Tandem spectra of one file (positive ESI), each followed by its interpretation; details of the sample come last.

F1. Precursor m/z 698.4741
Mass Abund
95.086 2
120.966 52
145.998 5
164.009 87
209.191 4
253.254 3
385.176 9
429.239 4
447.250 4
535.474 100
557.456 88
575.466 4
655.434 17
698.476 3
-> Ion C36H70NNaO8P+, likely [M+Na]+ of C36H70NO8P; structure open. Estimated probability 0.99. Eluted at 18.1 min.
Peak assignments: 145.998 C2H6NNaO3P+ | 164.009 C2H8NNaO4P+ | 209.191 C14H25O+ | 385.176 C17H31NaO6P+ | 535.474 C34H63O4+ | 557.456 C34H62NaO4+ | 655.434 C34H65NaO8P+ | 698.476 precursor

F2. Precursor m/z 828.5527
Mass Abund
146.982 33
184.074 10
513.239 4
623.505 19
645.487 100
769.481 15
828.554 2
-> Ion C46H80NNaO8P+, likely [M+Na]+ of C46H80NO8P; structure open. Estimated probability 0.98. Eluted at 18.4 min.
Peak assignments: 146.982 C2H5NaO4P+ | 623.505 C41H67O4+ | 769.481 C43H71NaO8P+ | 828.554 precursor

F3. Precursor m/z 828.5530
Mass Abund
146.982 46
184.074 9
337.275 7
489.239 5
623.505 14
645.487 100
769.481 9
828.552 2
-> Ion C46H80NNaO8P+, likely [M+Na]+ of C46H80NO8P; structure open. Estimated probability 0.99. Eluted at 17.4 min.
Peak assignments: 146.982 C2H5NaO4P+ | 337.275 C21H37O3+ | 623.505 C41H67O4+ | 769.481 C43H71NaO8P+ | 828.552 precursor

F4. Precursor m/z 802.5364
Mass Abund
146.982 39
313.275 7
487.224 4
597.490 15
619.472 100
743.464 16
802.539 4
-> Ion C44H78NNaO8P+, likely [M+Na]+ of C44H78NO8P; structure open. Estimated probability 0.99. Eluted at 17.4 min.
Peak assignments: 146.982 C2H5NaO4P+ | 313.275 C19H37O3+ | 487.224 C25H37NaO6P+ | 597.490 C39H65O4+ | 743.464 C41H69NaO8P+ | 802.539 precursor

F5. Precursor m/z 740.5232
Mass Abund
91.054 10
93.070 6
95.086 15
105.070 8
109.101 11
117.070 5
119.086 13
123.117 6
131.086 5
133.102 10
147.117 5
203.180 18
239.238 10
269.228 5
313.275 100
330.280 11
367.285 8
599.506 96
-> Lipid: PE 36:4 (C41H74NO8P, [M+H]+). Eluted at 19.2 min.
Peak assignments: 91.054 C7H7+ | 93.070 C7H9+ | 95.086 C7H11+ | 105.070 C8H9+ | 109.101 C8H13+ | 117.070 C9H9+ | 119.086 C9H11+ | 123.117 C9H15+ | 131.086 C10H11+ | 133.102 C10H13+ | 147.117 C11H15+ | 203.180 C15H23+ | 239.238 C16H31O+ | 269.228 C20H29+ | 313.275 C19H37O3+ | 330.280 C22H36NO+ | 367.285 C22H39O4+ | 599.506 C39H67O4+

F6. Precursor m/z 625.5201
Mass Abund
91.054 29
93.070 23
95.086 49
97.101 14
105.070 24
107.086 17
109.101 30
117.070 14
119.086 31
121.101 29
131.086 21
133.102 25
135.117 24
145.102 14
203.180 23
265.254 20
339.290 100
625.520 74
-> Ion C41H69O4+, likely [M+H-H2O]+ of C41H70O5; structure open. Estimated probability 0.98. Eluted at 15.2 min.
Peak assignments: 91.054 C7H7+ | 93.070 C7H9+ | 95.086 C7H11+ | 97.101 C7H13+ | 105.070 C8H9+ | 107.086 C8H11+ | 109.101 C8H13+ | 117.070 C9H9+ | 119.086 C9H11+ | 121.101 C9H13+ | 131.086 C10H11+ | 133.102 C10H13+ | 135.117 C10H15+ | 145.102 C11H13+ | 203.180 C15H23+ | 265.254 C18H33O+ | 339.290 C21H39O3+ | 625.520 precursor

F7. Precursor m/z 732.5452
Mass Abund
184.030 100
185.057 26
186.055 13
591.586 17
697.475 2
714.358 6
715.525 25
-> Unknown. Eluted at 17.0 min.

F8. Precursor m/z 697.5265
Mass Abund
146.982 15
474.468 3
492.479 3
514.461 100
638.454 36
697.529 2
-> [M+Na]+ of SM 32:1;O2, C37H75N2O6P. Estimated probability 0.97. Eluted at 16.1 min.
Peak assignments: 146.982 C2H5NaO4P+ | 638.454 C34H66NNaO6P+ | 697.529 precursor

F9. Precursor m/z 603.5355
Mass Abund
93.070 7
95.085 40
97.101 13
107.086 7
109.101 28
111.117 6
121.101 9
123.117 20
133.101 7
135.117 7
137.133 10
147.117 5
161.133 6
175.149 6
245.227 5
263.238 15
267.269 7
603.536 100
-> Ion C39H71O4+, likely [M+H-H2O]+ of C39H72O5; structure open. Estimated probability 0.92. Eluted at 17.3 min.
Peak assignments: 93.070 C7H9+ | 95.085 C7H11+ | 97.101 C7H13+ | 107.086 C8H11+ | 109.101 C8H13+ | 111.117 C8H15+ | 121.101 C9H13+ | 123.117 C9H15+ | 133.101 C10H13+ | 135.117 C10H15+ | 137.133 C10H17+ | 147.117 C11H15+ | 161.133 C12H17+ | 175.149 C13H19+ | 245.227 C18H29+ | 263.238 C18H31O+ | 267.269 C18H35O+ | 603.536 precursor

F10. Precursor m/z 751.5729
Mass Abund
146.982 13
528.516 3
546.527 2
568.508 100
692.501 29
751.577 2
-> [M+Na]+ of SM 36:2;O2, C41H81N2O6P. Estimated probability 0.99. Eluted at 18.6 min.
Peak assignments: 146.982 C2H5NaO4P+ | 692.501 C38H72NNaO6P+ | 751.577 precursor

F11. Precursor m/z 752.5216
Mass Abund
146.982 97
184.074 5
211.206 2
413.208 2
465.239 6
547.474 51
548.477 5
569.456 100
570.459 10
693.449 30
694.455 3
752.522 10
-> Ion C40H76NNaO8P+, likely [M+Na]+ of C40H76NO8P; structure open. Estimated probability 0.99. Eluted at 16.8 min.
Peak assignments: 146.982 C2H5NaO4P+ | 465.239 C23H39NaO6P+ | 547.474 C35H63O4+ | 693.449 C37H67NaO8P+ | 752.522 precursor

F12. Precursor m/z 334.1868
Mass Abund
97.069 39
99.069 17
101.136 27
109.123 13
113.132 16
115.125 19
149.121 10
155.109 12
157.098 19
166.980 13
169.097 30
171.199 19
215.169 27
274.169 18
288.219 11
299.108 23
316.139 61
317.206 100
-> Not annotated. Eluted at 14.8 min.

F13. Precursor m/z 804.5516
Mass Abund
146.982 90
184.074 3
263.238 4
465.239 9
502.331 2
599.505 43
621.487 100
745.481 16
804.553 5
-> Ion C44H80NNaO8P+, likely [M+Na]+ of C44H80NO8P; structure open. Likely class: Glycerophospholipids. Estimated probability 0.94. Eluted at 17.7 min.
Peak assignments: 146.982 C2H5NaO4P+ | 263.238 C18H31O+ | 599.505 C39H67O4+ | 745.481 C41H71NaO8P+ | 804.553 precursor

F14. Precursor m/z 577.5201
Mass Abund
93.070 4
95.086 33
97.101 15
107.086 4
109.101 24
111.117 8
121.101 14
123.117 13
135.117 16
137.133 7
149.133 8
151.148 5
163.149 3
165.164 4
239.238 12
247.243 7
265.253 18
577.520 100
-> Ion formula C37H69O4+; adduct and structure open. Likely class: Glycerolipids. Estimated probability 1.00. Eluted at 16.8 min.
Peak assignments: 93.070 C7H9+ | 95.086 C7H11+ | 97.101 C7H13+ | 107.086 C8H11+ | 109.101 C8H13+ | 111.117 C8H15+ | 121.101 C9H13+ | 123.117 C9H15+ | 135.117 C10H15+ | 137.133 C10H17+ | 149.133 C11H17+ | 151.148 C11H19+ | 163.149 C12H19+ | 165.164 C12H21+ | 239.238 C16H31O+ | 247.243 C18H31+ | 265.253 C18H33O+ | 577.520 precursor

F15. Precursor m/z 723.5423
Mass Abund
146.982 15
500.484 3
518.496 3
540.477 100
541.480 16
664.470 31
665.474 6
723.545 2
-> [M+Na]+ of SM 34:2;O2, C39H77N2O6P. Estimated probability 0.96. Eluted at 16.3 min.
Peak assignments: 146.982 C2H5NaO4P+ | 664.470 C36H68NNaO6P+ | 723.545 precursor

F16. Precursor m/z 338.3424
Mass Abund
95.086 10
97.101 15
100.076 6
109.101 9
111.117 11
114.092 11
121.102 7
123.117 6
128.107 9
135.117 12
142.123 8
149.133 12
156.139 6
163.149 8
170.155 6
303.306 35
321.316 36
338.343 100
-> C22H43NO, seen as [M+H]+: FA 22:1 amide. Double-bond position and branching are not determined. Eluted at 13.8 min.
Peak assignments: 97.101 C7H13+ | 109.101 C8H13+ | 111.117 C8H15+ | 114.092 C6H12NO+ | 121.102 C9H13+ | 123.117 C9H15+ | 128.107 C7H14NO+ | 135.117 C10H15+ | 142.123 C8H16NO+ | 149.133 C11H17+ | 156.139 C9H18NO+ | 163.149 C12H19+ | 170.155 C10H20NO+ | 303.306 C22H39+ | 321.316 C22H41O+ | 338.343 precursor

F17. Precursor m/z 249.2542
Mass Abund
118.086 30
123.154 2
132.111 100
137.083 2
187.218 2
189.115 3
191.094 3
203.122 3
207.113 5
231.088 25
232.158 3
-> Unassigned. Eluted at 12.4 min.

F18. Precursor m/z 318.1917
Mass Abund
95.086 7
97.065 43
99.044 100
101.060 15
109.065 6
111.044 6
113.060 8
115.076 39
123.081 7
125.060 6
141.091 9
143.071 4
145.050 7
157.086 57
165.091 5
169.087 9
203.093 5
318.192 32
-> Ion formula C15H28NO6+; adduct and structure open. Estimated probability 0.99. Eluted at 14.7 min.
Peak assignments: 95.086 C7H11+ | 97.065 C6H9O+ | 99.044 C5H7O2+ | 101.060 C5H9O2+ | 109.065 C7H9O+ | 111.044 C6H7O2+ | 113.060 C6H9O2+ | 115.076 C6H11O2+ | 123.081 C8H11O+ | 125.060 C7H9O2+ | 141.091 C8H13O2+ | 143.071 C7H11O3+ | 145.050 C6H9O4+ | 157.086 C8H13O3+ | 165.091 C10H13O2+ | 169.087 C9H13O3+ | 318.192 precursor

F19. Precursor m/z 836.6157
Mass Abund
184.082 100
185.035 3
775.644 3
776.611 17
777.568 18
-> Unassigned. Eluted at 20.0 min.

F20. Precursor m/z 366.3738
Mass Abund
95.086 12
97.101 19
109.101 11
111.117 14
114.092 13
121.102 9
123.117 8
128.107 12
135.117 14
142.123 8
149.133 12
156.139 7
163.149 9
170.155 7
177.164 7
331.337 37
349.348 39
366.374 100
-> Ion C24H48NO+, likely [M+H]+ of C24H47NO; structure open. Likely class: Fatty Acyls. Estimated probability 0.98. Eluted at 16.6 min.
Peak assignments: 95.086 C7H11+ | 97.101 C7H13+ | 109.101 C8H13+ | 111.117 C8H15+ | 114.092 C6H12NO+ | 121.102 C9H13+ | 123.117 C9H15+ | 128.107 C7H14NO+ | 135.117 C10H15+ | 142.123 C8H16NO+ | 149.133 C11H17+ | 156.139 C9H18NO+ | 163.149 C12H19+ | 170.155 C10H20NO+ | 177.164 C13H21+ | 331.337 C24H43+ | 349.348 C24H45O+ | 366.374 precursor

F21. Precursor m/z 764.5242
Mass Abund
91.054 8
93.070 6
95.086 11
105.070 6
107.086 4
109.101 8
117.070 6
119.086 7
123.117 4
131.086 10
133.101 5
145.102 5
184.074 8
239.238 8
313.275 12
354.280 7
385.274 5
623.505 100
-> Ion formula C43H75NO8P+; adduct and structure open. Estimated probability 1.00. Eluted at 18.7 min.
Peak assignments: 91.054 C7H7+ | 93.070 C7H9+ | 95.086 C7H11+ | 105.070 C8H9+ | 107.086 C8H11+ | 109.101 C8H13+ | 117.070 C9H9+ | 119.086 C9H11+ | 123.117 C9H15+ | 131.086 C10H11+ | 133.101 C10H13+ | 145.102 C11H13+ | 184.074 C5H15NO4P+ | 239.238 C16H31O+ | 313.275 C19H37O3+ | 354.280 C24H36NO+ | 385.274 C25H37O3+ | 623.505 C41H67O4+

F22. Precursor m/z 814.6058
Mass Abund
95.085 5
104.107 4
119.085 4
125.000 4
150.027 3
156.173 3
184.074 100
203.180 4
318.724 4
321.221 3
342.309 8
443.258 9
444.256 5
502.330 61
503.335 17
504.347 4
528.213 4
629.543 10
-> Unassigned. Eluted at 17.6 min.

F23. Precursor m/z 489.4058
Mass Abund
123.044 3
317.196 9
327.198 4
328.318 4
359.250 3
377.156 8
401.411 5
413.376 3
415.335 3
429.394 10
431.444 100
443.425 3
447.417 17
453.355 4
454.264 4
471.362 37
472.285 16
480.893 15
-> No confident match or formula. Eluted at 15.9 min.

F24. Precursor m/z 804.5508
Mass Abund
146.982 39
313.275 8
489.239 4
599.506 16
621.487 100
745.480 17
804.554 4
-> Ion C44H80NNaO8P+, likely [M+Na]+ of C44H80NO8P; structure open. Likely class: Glycerophospholipids. Estimated probability 0.95. Eluted at 18.8 min.
Peak assignments: 146.982 C2H5NaO4P+ | 313.275 C19H37O3+ | 489.239 C25H39NaO6P+ | 599.506 C39H67O4+ | 745.480 C41H71NaO8P+ | 804.554 precursor

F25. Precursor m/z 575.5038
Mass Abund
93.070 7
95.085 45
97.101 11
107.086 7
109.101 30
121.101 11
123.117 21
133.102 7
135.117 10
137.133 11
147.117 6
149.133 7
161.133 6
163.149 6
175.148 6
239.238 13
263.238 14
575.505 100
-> Ion formula C37H67O4+; adduct and structure open. Likely class: Glycerolipids. Estimated probability 0.99. Eluted at 15.0 min.
Peak assignments: 93.070 C7H9+ | 95.085 C7H11+ | 97.101 C7H13+ | 107.086 C8H11+ | 109.101 C8H13+ | 121.101 C9H13+ | 123.117 C9H15+ | 133.102 C10H13+ | 135.117 C10H15+ | 137.133 C10H17+ | 147.117 C11H15+ | 149.133 C11H17+ | 161.133 C12H17+ | 163.149 C12H19+ | 175.148 C13H19+ | 239.238 C16H31O+ | 263.238 C18H31O+ | 575.505 precursor

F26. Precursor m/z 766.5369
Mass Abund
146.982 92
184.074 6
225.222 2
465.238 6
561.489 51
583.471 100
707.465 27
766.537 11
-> Ion C41H78NNaO8P+, likely [M+Na]+ of C41H78NO8P; structure open. Estimated probability 0.99. Eluted at 17.9 min.
Peak assignments: 146.982 C2H5NaO4P+ | 465.238 C23H39NaO6P+ | 561.489 C36H65O4+ | 707.465 C38H69NaO8P+ | 766.537 precursor

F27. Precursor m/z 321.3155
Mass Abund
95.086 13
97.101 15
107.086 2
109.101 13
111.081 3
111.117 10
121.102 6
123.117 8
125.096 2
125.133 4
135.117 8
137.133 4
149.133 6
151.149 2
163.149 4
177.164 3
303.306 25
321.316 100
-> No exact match. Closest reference: Lactobacillic acid, CCCCCCC1CC1CCCCCCCCCC(=O)O ([M+H-H2O]+ 279.2682), shifted by +42.0470 (+C3H6). That gives C22H41O+. Eluted at 13.9 min.
Peak assignments: 95.086 C7H11+ | 97.101 C7H13+ | 107.086 C8H11+ | 109.101 C8H13+ | 111.081 C7H11O+ | 111.117 C8H15+ | 121.102 C9H13+ | 123.117 C9H15+ | 125.096 C8H13O+ | 125.133 C9H17+ | 135.117 C10H15+ | 137.133 C10H17+ | 149.133 C11H17+ | 151.149 C11H19+ | 163.149 C12H19+ | 177.164 C13H21+ | 303.306 C22H39+ | 321.316 precursor

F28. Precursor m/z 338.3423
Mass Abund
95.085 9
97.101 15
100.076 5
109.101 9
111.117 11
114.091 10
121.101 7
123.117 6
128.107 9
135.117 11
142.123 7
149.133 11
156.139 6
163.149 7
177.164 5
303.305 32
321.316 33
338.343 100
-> Lipid FA 22:1 amide (C22H43NO, [M+H]+), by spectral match. The chain is known only by its carbons and double bonds. Eluted at 14.2 min.
Peak assignments: 97.101 C7H13+ | 109.101 C8H13+ | 111.117 C8H15+ | 114.091 C6H12NO+ | 121.101 C9H13+ | 123.117 C9H15+ | 128.107 C7H14NO+ | 135.117 C10H15+ | 142.123 C8H16NO+ | 149.133 C11H17+ | 156.139 C9H18NO+ | 163.149 C12H19+ | 177.164 C13H21+ | 303.305 C22H39+ | 321.316 C22H41O+ | 338.343 precursor

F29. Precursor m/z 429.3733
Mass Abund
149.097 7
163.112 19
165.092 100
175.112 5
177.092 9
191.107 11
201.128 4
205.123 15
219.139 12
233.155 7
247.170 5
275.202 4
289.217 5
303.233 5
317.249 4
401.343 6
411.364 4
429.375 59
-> Ion formula C29H49O2+; adduct and structure open. Estimated probability 0.98. Eluted at 15.9 min.
Peak assignments: 149.097 C10H13O+ | 163.112 C11H15O+ | 165.092 C10H13O2+ | 175.112 C12H15O+ | 177.092 C11H13O2+ | 191.107 C12H15O2+ | 205.123 C13H17O2+ | 219.139 C14H19O2+ | 233.155 C15H21O2+ | 247.170 C16H23O2+ | 275.202 C18H27O2+ | 289.217 C19H29O2+ | 303.233 C20H31O2+ | 401.343 C27H45O2+ | 411.364 C29H47O+ | 429.375 precursor

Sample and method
Sample origin: Homo sapiens
Mass spectrometer: LTQ Velos ETD
Run details: method: LC-MS/MS lipidomics positive mode; material: blood plasma; clinical group: reference population, no known metabolic disease
Study: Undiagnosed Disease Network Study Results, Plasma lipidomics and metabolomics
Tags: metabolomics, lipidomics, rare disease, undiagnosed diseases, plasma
